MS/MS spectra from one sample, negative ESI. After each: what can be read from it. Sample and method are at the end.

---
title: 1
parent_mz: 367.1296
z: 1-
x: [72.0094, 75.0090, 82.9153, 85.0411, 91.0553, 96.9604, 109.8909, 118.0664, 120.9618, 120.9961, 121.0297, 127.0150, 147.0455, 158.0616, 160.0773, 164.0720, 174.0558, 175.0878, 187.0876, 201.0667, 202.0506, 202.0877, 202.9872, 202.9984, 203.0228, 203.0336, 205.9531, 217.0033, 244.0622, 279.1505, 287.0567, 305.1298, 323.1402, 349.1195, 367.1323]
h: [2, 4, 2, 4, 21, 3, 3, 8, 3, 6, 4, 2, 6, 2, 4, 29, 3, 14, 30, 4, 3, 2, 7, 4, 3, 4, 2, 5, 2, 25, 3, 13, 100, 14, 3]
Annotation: C20H19N2O5-; most likely C20H20N2O5 as [M-H]-. No structure assigned. Class: Carboxylic acids and derivatives. Confidence 0.98.
Peaks: 367.1323 C20H19N2O5- (precursor); 349.1195 C20H17N2O4-; 323.1402 C19H19N2O3-; 305.1298 C19H17N2O2-; 279.1505 C18H19N2O-; 201.0667 C11H9N2O2-; 187.0876 C11H11N2O-; 175.0878 C10H11N2O-; 164.0720 C9H10NO2-; 147.0455 C9H7O2-; 118.0664 C8H8N-; 91.0553 C7H7-
Chance of each structure for C20H20N2O5 [M-H]-: O=C(O)C(Cc1ccccc1)NC(=O)C1Cc2ccccc2CN1C(=O)O (in silico) (13%); O=C1NC(Cc2ccccc2)C(C(=O)NC(Cc2ccccc2)C(=O)O)O1 (11%); O=C(O)C(Cc1ccccc1)NC(=O)C1Cc2ccccc2C(C(=O)O)N1 (in silico) (4%); not listed (72%)

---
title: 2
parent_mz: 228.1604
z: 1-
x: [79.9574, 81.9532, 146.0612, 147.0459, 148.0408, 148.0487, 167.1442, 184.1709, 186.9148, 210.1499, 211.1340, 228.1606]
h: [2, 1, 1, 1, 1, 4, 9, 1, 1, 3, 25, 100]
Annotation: C12H22NO3-; most likely C12H23NO3 as [M-H]-. No structure assigned. Class: Fatty Acyls. Confidence 0.97.
Peaks: 228.1606 C12H22NO3- (precursor); 211.1340 C12H19O3-; 210.1499 C12H20NO2-; 184.1709 C11H22NO-; 167.1442 C11H19O-
Chance of each structure for C12H23NO3 [M-H]-: 12-amino-12-oxododecanoic acid, NC(=O)CCCCCCCCCCC(=O)O (in silico) (12%); not listed (88%)

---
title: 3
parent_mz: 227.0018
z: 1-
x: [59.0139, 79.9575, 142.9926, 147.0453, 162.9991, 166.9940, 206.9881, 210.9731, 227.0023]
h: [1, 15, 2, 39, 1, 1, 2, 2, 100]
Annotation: C9H7O5S-; most likely C9H8O5S as [M-H]-. No structure assigned. Confidence 0.97.
Peaks: 227.0023 C9H7O5S- (precursor); 147.0453 C9H7O2-
Chance of each structure for C9H8O5S [M-H]-: {4-[(1E)-3-oxoprop-1-en-1-yl]phenyl}oxidanesulfonic acid, O=CC=Cc1ccc(OS(=O)(=O)O)cc1 (10%); not listed (90%)

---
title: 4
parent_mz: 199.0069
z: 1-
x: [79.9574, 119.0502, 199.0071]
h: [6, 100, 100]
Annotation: C8H7O4S-; most likely C8H8O4S as [M-H]-. No structure assigned. Class: Organic sulfuric acids and derivatives. Confidence 1.00.
Peaks: 199.0071 C8H7O4S- (precursor); 119.0502 C8H7O-
Chance of each structure for C8H8O4S [M-H]-: 4-vinylphenol sulfate, C=Cc1ccc(OS(=O)(=O)O)cc1 (18%); (3-ethenylphenyl)oxidanesulfonic acid, C=Cc1cccc(OS(=O)(=O)O)c1 (5%); not listed (77%)

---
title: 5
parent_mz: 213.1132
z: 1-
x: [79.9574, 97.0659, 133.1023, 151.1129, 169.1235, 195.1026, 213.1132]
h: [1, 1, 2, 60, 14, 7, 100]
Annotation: C11H17O4-; most likely C11H18O4 as [M-H]-. No structure assigned. Class: Fatty Acyls. Confidence 0.98.
Peaks: 213.1132 C11H17O4- (precursor); 195.1026 C11H15O3-; 169.1235 C10H17O2-; 151.1129 C10H15O-
